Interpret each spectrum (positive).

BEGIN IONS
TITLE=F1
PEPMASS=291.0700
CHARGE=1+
159.028 100 C5H4N4NaO+
186.912 4
198.974 11
291.070 20 C10H12N4NaO5+ (precursor)
END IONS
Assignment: Best structure, with high confidence: Inosine, O=c1nc[nH]c2c1ncn2C1OC(CO)C(O)C1O (C10H12N4O5, [M+Na]+). Class: Purine nucleosides. tR 0.3 min.
Candidates for C10H12N4O5 [M+Na]+, with the chance of each: Inosine, O=c1nc[nH]c2c1ncn2C1OC(CO)C(O)C1O, p=95% | something else, p=5%

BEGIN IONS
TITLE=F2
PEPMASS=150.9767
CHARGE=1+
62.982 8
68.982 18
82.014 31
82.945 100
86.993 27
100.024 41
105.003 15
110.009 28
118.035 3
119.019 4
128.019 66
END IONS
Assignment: Unassigned. tR 0.3 min.

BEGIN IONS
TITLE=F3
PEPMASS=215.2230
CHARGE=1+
58.065 4 C3H8N+
72.081 4
84.081 100 C5H10N+
98.096 6 C6H12N+
110.097 3
112.112 13 C7H14N+
127.123 16 C7H15N2+ (loss of C4H12N2)
129.139 14 C7H17N2+ (loss of C4H10N2)
141.139 10 C8H17N2+ (loss of C3H10N2)
198.197 4
215.223 18 C11H27N4+ (precursor)
END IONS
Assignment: Likely formula C11H26N4 ([M+H]+, ion C11H27N4+). Class: Organonitrogen compounds. tR 0.3 min.
Candidates for C11H26N4 [M+H]+, with the chance of each: C=NCCCNCCCCNCCCN, p=23% | 1,4,8,12-tetrazacyclopentadecane, C1CNCCCNCCNCCCNC1, p=6% | 1,4,7,11-tetrazacyclopentadecane, C1CCNCCNCCNCCCNC1, p=4% | something else, p=67%

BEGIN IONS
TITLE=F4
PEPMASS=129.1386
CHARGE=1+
58.065 16 C3H8N+ (loss of C4H9N)
72.081 6 C4H10N+ (loss of C3H7N)
83.060 39
84.081 41 C5H10N+ (loss of C2H7N)
112.112 100 C7H14N+ (loss of NH3)
129.139 42 C7H17N2+ (precursor)
END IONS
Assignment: The ion is C7H17N2+. Class: Organonitrogen compounds. May be an in-source fragment. tR 0.3 min.

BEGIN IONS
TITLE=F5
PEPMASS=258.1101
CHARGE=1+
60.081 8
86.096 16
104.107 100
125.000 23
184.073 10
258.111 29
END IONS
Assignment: Unknown. tR 0.4 min.

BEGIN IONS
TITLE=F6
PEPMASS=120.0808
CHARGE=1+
56.050 12 C3H6N+ (loss of C5H4)
60.045 1
74.060 21
91.054 4 C7H7+ (loss of CH3N)
93.070 8 C7H9+ (loss of HCN)
95.049 1
102.055 6
103.054 40 C8H7+ (loss of NH3)
120.081 100 C8H10N+ (precursor)
END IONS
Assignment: The ion is C8H10N+. tR 0.4 min.

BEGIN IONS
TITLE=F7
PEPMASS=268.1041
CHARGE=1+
136.062 100 C5H6N5+
137.046 15 C5H5N4O+
268.104 12 C10H14N5O4+ (precursor)
END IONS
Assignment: Likely formula C10H13N5O4 ([M+H]+, ion C10H14N5O4+). tR 0.4 min.
Candidates for C10H13N5O4 [M+H]+, with the chance of each: Adenosine, Nc1ncnc2c1ncn2C1OC(CO)C(O)C1O, p=32% | 2-(6-aminopurin-9-yl)-5-methoxyoxolane-3,4-diol, COC1OC(n2cnc3c(N)ncnc32)C(O)C1O, p=5% | 2-(hydroxymethyl)-5-(2-imino-1H-purin-9-yl)oxolane-3,4-diol, N=c1nc2c(c[nH]1)ncn2C1OC(CO)C(O)C1O, p=5% | 2-(6-aminopurin-9-yl)oxane-3,4,5-triol, Nc1ncnc2c1ncn2C1OCC(O)C(O)C1O, p=3% | something else, p=55%

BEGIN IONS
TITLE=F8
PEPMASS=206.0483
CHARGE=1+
56.050 5 C3H6N+
58.995 19 C2H3S+
76.022 7 C2H6NS+
80.049 21 C5H6N+
83.013 6 C4H3O2+
84.044 40 C4H6NO+
85.028 25 C4H5O2+
86.096 6 C5H12N+
86.990 8 C3H3OS+
97.011 4
98.990 7 C4H3OS+
102.055 9 C4H8NO2+
105.000 6 C3H5O2S+
108.044 3
114.037 18 C5H8NS+ (loss of C2H4O4)
117.000 7 C4H5O2S+ (loss of C3H7NO2)
119.069 3
122.027 8 C3H8NO2S+ (loss of C4H4O2)
142.032 100 C6H8NOS+ (loss of CH2O2 + H2O)
146.982 18
147.064 11
160.043 7 C6H10NO2S+ (loss of CH2O2)
188.038 11 C7H10NO3S+ (loss of H2O)
189.022 17 C7H9O4S+ (loss of NH3)
189.074 15
206.049 39 C7H12NO4S+ (precursor)
END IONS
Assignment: Likely formula C7H11NO4S ([M+H]+, ion C7H12NO4S+). Class: Carboxylic acids and derivatives. tR 0.4 min.
Candidates for C7H11NO4S [M+H]+, with the chance of each: 4-[[(1R)-1-carboxy-2-sulfanylethyl]amino]but-2-enoic acid, O=C(O)C=CCNC(CS)C(=O)O, p=17% | O=C(O)CCC1NC(C(=O)O)CS1 (in silico), p=13% | 4-[(2R)-2-amino-2-carboxyethyl]sulfanylbut-2-enoic acid, NC(CSCC=CC(=O)O)C(=O)O, p=4% | something else, p=66%

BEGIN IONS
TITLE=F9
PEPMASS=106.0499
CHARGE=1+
60.045 100 C2H6NO+ (loss of CH2O2)
60.081 4
88.039 14 C3H6NO2+ (loss of H2O)
106.050 5 C3H8NO3+ (precursor)
END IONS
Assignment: Best structure, with high confidence: SERINE, NC(CO)C(=O)O (C3H7NO3, [M+H]+). Class: Carboxylic acids and derivatives. tR 0.5 min.
Candidates for C3H7NO3 [M+H]+, with the chance of each: SERINE, NC(CO)C(=O)O, p=92% | something else, p=8%

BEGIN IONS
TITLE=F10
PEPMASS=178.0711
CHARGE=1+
58.065 9 C3H8N+
62.982 16
68.050 8 C4H6N+
74.024 44 C2H4NO2+
86.060 11 C4H8NO+ (loss of C2H4O4)
88.022 26
91.054 21
96.044 57 C5H6NO+ (loss of CH6O4)
97.029 11 C5H5O2+ (loss of CH7NO3)
114.037 20
114.055 100 C5H8NO2+ (loss of CH2O2 + H2O)
119.049 22
132.066 48 C5H10NO3+ (loss of CH2O2)
132.080 13
133.037 6
136.931 9
137.046 3
142.050 13 C6H8NO3+ (loss of 2 H2O)
150.055 3
150.091 4
154.942 18
160.041 6
160.061 18 C6H10NO4+ (loss of H2O)
160.982 7
172.952 19
178.072 24 C6H12NO5+ (precursor)
END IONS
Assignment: Likely formula C6H11NO5 ([M+H]+, ion C6H12NO5+). Class: Carboxylic acids and derivatives. tR 0.5 min.
Candidates for C6H11NO5 [M+H]+, with the chance of each: 4-Hydroxy-4-methylglutamate, CC(O)(CC(N)C(=O)O)C(=O)O, p=9% | NC(CC(=O)C(O)CO)C(=O)O (in silico), p=4% | something else, p=87%

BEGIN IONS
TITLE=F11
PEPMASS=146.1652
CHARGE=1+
58.065 7 C3H8N+ (loss of C4H12N2)
72.081 100 C4H10N+ (*CCCCN)
75.092 5 C3H11N2+ (loss of C4H9N)
84.081 7
86.060 3
86.096 7 C5H12N+ (loss of C2H8N2)
87.044 4
91.054 3
100.022 5
100.076 5
100.112 4 C6H14N+ (loss of CH6N2)
112.112 24
118.065 16
129.139 10 C7H17N2+ (loss of NH3)
146.165 5 C7H20N3+ (precursor)
END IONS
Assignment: Best structure, with high confidence: spermidine, NCCCCNCCCN (C7H19N3, [M+H]+). tR 0.6 min.
Candidates for C7H19N3 [M+H]+, with the chance of each: spermidine, NCCCCNCCCN, p=98% | something else, p=2%

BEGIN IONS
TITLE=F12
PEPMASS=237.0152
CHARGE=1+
55.055 9
57.070 6
61.011 57 C2H5S+
67.054 9
69.070 10
70.065 8
79.054 6 C6H7+
81.070 13
83.086 7
86.006 11 C3H4NS+
93.070 8
95.086 11
109.101 5
120.081 5
121.101 9
135.117 5
136.076 6
146.060 8 C9H8NO+ (loss of CHNS2)
152.016 27 C7H6NOS+ (loss of C3H3NS)
154.942 7
172.953 6
177.012 77 C8H5N2OS+ (loss of C2H4S)
191.028 5 C9H7N2OS+ (loss of CH2S)
193.973 9
196.005 4
210.948 5
219.210 8
237.015 100 C10H9N2OS2+ (precursor)
END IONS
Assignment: Likely formula C10H8N2OS2 ([M+H]+, ion C10H9N2OS2+). tR 0.6 min.
Candidates for C10H8N2OS2 [M+H]+, with the chance of each: 2-(4,5-dihydro-1,3-thiazol-2-yl)-1,3-benzothiazol-6-ol, Oc1ccc2nc(C3=NCCS3)sc2c1, p=52% | 2-(4,5-dihydro-1,3-thiazol-2-yl)-1,2-benzothiazol-3-one, O=c1c2ccccc2sn1C1=NCCS1, p=4% | 2-(4,5-dihydro-1,3-thiazol-2-yl)-1,3-benzothiazol-4-ol, Oc1cccc2sc(C3=NCCS3)nc12, p=4% | something else, p=40%

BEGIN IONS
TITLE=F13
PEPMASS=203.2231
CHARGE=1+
58.065 11 C3H8N+
72.081 8 C4H10N+
84.081 26 C5H10N+
86.096 9
112.112 100
129.139 79 C7H17N2+ (*CCCCNCCCN)
130.982 5
156.997 4
203.223 17 C10H27N4+ (precursor)
END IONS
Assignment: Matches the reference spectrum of Spermine. Formula C10H26N4, ion [M+H]+, structure NCCCNCCCCNCCCN. tR 0.7 min.

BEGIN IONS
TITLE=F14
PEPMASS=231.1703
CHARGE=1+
55.054 3
55.935 6
67.054 3
69.070 8 C5H9+
70.065 6 C4H8N+
72.081 20 C4H10N+
84.081 6 C5H10N+
86.096 100 C5H12N+
91.054 3
100.076 41 C5H10NO+
128.951 14
132.102 27 C6H14NO2+ (loss of C5H9NO)
158.962 3
161.961 9
189.972 3
212.973 12
231.172 8 C11H23N2O3+ (precursor)
END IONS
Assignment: Likely formula C11H22N2O3 ([M+H]+, ion C11H23N2O3+). Class: Carboxylic acids and derivatives. tR 0.7 min.
Candidates for C11H22N2O3 [M+H]+, with the chance of each: 2-(5-aminopentanoylamino)-4-methylpentanoic acid, CC(C)CC(NC(=O)CCCCN)C(=O)O, p=10% | 3-methyl-2-[4-(methylamino)butanoylamino]pentanoic acid, CCC(C)C(NC(=O)CCCNC)C(=O)O, p=6% | 4-methyl-2-[4-(methylamino)butanoylamino]pentanoic acid, CNCCCC(=O)NC(CC(C)C)C(=O)O, p=3% | something else, p=81%

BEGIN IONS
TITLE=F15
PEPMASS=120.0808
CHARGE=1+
56.050 13 C3H6N+ (loss of C5H4)
60.045 1
74.060 21
91.054 4 C7H7+ (loss of CH3N)
92.058 1
93.070 10 C7H9+ (loss of HCN)
102.055 5
103.054 38 C8H7+ (loss of NH3)
120.081 100 C8H10N+ (precursor)
END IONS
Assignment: The ion is C8H10N+. tR 0.8 min.

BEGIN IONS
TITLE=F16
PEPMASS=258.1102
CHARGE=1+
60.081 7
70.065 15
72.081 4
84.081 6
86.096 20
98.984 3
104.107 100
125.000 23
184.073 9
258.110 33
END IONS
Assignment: No annotation. tR 0.9 min.

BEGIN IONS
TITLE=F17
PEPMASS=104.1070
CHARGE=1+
58.065 10 C3H8N+ (loss of C2H6O)
60.081 27 C3H10N+ (loss of C2H4O)
62.929 1
86.060 1
87.044 1
104.107 100 C5H14NO+ (precursor)
END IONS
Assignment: The ion is C5H14NO+. Class: Organonitrogen compounds. May be an in-source fragment. tR 1.0 min.

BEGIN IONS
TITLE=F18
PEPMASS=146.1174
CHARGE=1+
69.070 6 C5H9+ (loss of C2H7NO2)
72.081 36 C4H10N+ (loss of C3H6O2)
86.096 100 C5H12N+ (loss of C2H4O2)
91.054 5
100.022 5
100.076 3
112.112 9
118.065 45
129.139 3
146.117 3 C7H16NO2+ (precursor)
END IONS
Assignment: The ion is C7H16NO2+. tR 1.1 min.

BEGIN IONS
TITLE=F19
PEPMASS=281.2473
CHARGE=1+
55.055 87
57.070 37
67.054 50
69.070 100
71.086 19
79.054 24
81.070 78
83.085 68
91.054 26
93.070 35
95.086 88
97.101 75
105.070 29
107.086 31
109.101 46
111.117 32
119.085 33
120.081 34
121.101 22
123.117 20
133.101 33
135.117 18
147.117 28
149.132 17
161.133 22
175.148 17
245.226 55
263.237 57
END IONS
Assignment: No annotation. tR 1.1 min.

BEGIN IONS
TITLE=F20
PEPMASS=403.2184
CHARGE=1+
60.045 11 C2H6NO+
70.065 100 C4H8N+
72.081 5 C4H10N+
86.096 41 C5H12N+
129.018 5 C5H5O4+
157.097 32 C7H13N2O2+
183.149 8 C10H19N2O+
185.092 18 C8H13N2O3+
219.134 6 C9H19N2O4+
298.175 16 C14H24N3O4+
316.187 5 C14H26N3O5+ (loss of C3H5NO2)
403.217 19 C17H31N4O7+ (precursor)
END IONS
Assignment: Likely formula C17H30N4O7 ([M+H]+, ion C17H31N4O7+). Class: Polypeptides. tR 1.1 min.
Candidates for C17H30N4O7 [M+H]+, with the chance of each: CCC(C)C(NC(=O)C1CCCN1C(=O)C(N)CO)C(=O)NC(CO)C(=O)O (in silico), p=10% | CC(C)CC(NC(=O)C1CCCN1C(=O)C(N)CO)C(=O)NC(CO)C(=O)O (in silico), p=9% | something else, p=81%

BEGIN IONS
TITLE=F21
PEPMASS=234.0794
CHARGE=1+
55.054 8 C4H7+
56.050 9 C3H6N+
58.995 6 C2H3S+
70.065 21 C4H8N+
72.044 19 C3H6NO+
72.081 8 C4H10N+
84.044 77 C4H6NO+
84.960 9
85.010 10 C4H5S+
85.028 9 C4H5O2+
87.026 45 C4H7S+
96.044 11 C5H6NO+
100.039 45 C4H6NO2+
102.055 53 C4H8NO2+
104.071 25 C4H10NO2+
115.021 8 C5H7OS+
133.966 10
136.062 10
142.050 25 C6H8NO3+ (loss of C3H8OS)
145.032 18 C6H9O2S+ (loss of C3H7NO2)
146.045 83 C5H8NO4+ (loss of C4H8S)
156.048 20 C7H10NOS+ (loss of C2H6O3)
170.063 25 C8H12NOS+ (loss of CH2O2 + H2O)
188.074 9 C8H14NO2S+ (loss of CH2O2)
210.950 14
216.051 9
217.053 9 C9H13O4S+ (loss of NH3)
234.079 100 C9H16NO4S+ (precursor)
END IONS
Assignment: Tentative composition C9H16NO4S+. tR 1.2 min.

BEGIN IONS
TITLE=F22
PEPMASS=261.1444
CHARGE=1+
57.070 3
67.054 4
69.070 3
70.065 5
72.044 12
81.070 4
84.044 69 C4H6NO+
86.096 100 C5H12N+
88.022 10
99.055 4
130.050 14 C5H8NO3+
132.048 9
132.102 69 C6H14NO2+
142.050 4 C6H8NO3+
142.086 7
149.023 4
159.059 4
198.112 14 C10H16NO3+ (loss of CH5NO2)
243.211 5
244.118 13 C11H18NO5+ (loss of NH3)
END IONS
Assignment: C11H20N2O5, [M+H]+: gamma-Glutamylleucine or an isomer (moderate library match). CC(C)CC(NC(=O)CCC(N)C(=O)O)C(=O)O. Belongs to Carboxylic acids and derivatives. tR 1.3 min.

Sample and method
Species: Mus musculus
Instrument: Q Exactive
Study design: Mouse oesophagus tissue extracts from a Chagas disease model, comparing infected and uninfected animals collected at 12 and 89 days.
Preparation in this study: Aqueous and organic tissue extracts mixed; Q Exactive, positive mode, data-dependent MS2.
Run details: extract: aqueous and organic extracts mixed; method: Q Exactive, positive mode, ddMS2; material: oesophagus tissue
Data set: Mice GIMap Oesophagus Positive
